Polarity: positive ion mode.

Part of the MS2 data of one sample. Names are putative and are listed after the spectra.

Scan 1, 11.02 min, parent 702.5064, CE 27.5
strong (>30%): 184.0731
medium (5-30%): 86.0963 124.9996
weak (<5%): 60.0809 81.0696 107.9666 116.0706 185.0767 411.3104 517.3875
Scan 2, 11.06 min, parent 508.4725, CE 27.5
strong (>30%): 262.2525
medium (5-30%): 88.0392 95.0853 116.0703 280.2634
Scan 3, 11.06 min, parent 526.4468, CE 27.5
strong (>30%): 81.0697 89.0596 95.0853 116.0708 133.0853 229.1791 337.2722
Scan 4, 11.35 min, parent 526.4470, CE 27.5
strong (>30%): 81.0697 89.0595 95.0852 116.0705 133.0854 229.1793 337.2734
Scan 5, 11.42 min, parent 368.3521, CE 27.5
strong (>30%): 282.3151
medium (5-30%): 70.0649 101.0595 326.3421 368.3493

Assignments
1 (702.5064): PC 30:2, C38H72NO8P, [M+H]+; phosphatidylcholine by its class-specific fragments.
Peaks:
  86.0963: C5H12N+
  124.9996: C2H6O4P+
2 (508.4725): The ion is C32H62NO3+.
Peaks:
  88.0392: C3H6NO2+
  95.0853: C7H11+
  116.0703: C5H10NO2+
  262.2525: C18H32N+
  280.2634: C18H34NO+
3 (526.4468): The ion is C31H60NO5+. Class: Glycerolipids.
Peaks:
  81.0697: C6H9+
  95.0853: C7H11+
  229.1791: C13H25O3+
4 (526.4470): The ion is C31H60NO5+. Class: Glycerolipids.
Peaks:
  81.0697: C6H9+
  95.0852: C7H11+
  229.1793: C13H25O3+
  337.2734: C21H37O3+
5 (368.3521): The ion is C23H46NO2+. Confidence 0.98.
Peaks:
  70.0649: C4H8N+
  101.0595: C5H9O2+
  282.3151: C19H40N+ loss of C4H6O2
  326.3421: C21H44NO+ loss of C2H2O
  368.3493: C23H46NO2+ (precursor)
